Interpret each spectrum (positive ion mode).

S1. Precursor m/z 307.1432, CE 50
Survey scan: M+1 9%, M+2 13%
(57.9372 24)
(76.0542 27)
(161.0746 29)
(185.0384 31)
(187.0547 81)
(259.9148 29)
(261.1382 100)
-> No annotation. RT = 8.0 min

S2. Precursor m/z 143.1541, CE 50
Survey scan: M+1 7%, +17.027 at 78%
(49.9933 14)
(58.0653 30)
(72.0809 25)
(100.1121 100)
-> The ion is C8H19N2+. Estimated probability 1.00. RT = 8.0 min.
Annotated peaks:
- m/z 58.0653 C3H8N+ (C5H11N lost)
- m/z 72.0809 C4H10N+ (C4H9N lost)
- m/z 100.1121 C6H14N+ (C2H5N lost)

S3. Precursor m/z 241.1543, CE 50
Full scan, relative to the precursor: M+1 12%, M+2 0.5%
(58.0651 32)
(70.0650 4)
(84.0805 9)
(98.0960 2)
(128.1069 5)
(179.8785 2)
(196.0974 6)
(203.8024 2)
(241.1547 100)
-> The ion is C12H21N2O3+. Estimated probability 1.00. RT = 8.1 min.
Annotated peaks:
- m/z 58.0651 C3H8N+
- m/z 70.0650 C4H8N+
- m/z 84.0805 C5H10N+
- m/z 98.0960 C6H12N+
- m/z 128.1069 C7H14NO+
- m/z 196.0974 C10H14NO3+ (C2H7N lost)
- m/z 241.1547 C12H21N2O3+ (precursor)
Chance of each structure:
- 0.30 N,N-dimethyl-prolyl-proline, C[N+]1(C)CCCC1C(=O)N1CCCC1C(=O)O as [M]+
- 0.03 CN(C)CCC=CC(=O)N1CCCC1C(=O)O as [M+H]+ (in silico)
- 0.67 not listed

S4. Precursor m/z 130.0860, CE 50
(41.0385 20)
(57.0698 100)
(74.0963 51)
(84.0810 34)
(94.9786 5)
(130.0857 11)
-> Likely formula C6H11NO2 ([M+H]+, ion C6H12NO2+). Estimated probability 0.96. RT = 8.1 min.
Annotated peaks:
- m/z 41.0385 C3H5+ (C3H7NO2 lost)
- m/z 57.0698 C4H9+ (C2H3NO2 lost)
- m/z 74.0963 C4H12N+ (C2O2 lost)
- m/z 84.0810 C5H10N+ (CH2O2 lost)
- m/z 130.0857 C6H12NO2+ (precursor)
Chance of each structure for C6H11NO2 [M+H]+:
- 0.21 Pipecolic acid, O=C(O)C1CCCCN1
- 0.03 2-imino-4-methylpentanoic acid, CC(C)CC(=N)C(=O)O
- 0.76 not listed

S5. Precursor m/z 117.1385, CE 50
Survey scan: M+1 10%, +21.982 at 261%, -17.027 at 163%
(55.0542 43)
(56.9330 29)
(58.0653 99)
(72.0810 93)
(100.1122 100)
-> The ion is C6H17N2+. Class: Organonitrogen compounds. Estimated probability 1.00. RT = 8.2 min.
Annotated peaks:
- m/z 55.0542 C4H7+ (C2H10N2 lost)
- m/z 58.0653 C3H8N+ (C3H9N lost)
- m/z 72.0810 C4H10N+ (C2H7N lost)
- m/z 100.1122 C6H14N+ (NH3 lost)

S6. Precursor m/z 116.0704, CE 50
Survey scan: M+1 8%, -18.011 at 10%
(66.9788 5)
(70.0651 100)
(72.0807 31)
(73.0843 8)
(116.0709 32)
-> Proline, O=C(O)C1CCCN1; C5H9NO2, [M+H]+. No standard was run. Estimated probability 0.96. RT = 8.2 min.
Annotated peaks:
- m/z 70.0651 C4H8N+ pyrrolinium (proline/pyrrolidine immonium)
- m/z 72.0807 C4H10N+ (CO2 lost)
- m/z 116.0709 C5H10NO2+ (precursor)
Chance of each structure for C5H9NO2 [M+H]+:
- 0.96 Proline, O=C(O)C1CCCN1
- 0.04 not listed

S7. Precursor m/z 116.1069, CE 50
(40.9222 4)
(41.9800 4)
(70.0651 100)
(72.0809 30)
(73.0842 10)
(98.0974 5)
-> The ion is C6H14NO+. Estimated probability 1.00. RT = 8.2 min.
Annotated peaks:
- m/z 70.0651 C4H8N+ (C2H6O lost)
- m/z 72.0809 C4H10N+ (C2H4O lost)

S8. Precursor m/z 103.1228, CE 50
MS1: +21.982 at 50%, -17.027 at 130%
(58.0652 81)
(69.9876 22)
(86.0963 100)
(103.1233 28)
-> Likely formula C5H14N2 ([M+H]+, ion C5H15N2+). Estimated probability 0.92. RT = 8.2 min.
Annotated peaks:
- m/z 58.0652 C3H8N+ (C2H7N lost)
- m/z 86.0963 C5H12N+ (NH3 lost)
- m/z 103.1233 C5H15N2+ (precursor)
Chance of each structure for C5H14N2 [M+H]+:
- 0.30 Dimethylaminopropylamine, CN(C)CCCN
- 0.10 N-Isopropylethylenediamine, CC(C)NCCN
- 0.10 2-methylbutane-1,1-diamine, CCC(C)C(N)N
- 0.50 not listed

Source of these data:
Acquired on: Thermo Orbitrap Exploris 240
Run type: pooled QC
Run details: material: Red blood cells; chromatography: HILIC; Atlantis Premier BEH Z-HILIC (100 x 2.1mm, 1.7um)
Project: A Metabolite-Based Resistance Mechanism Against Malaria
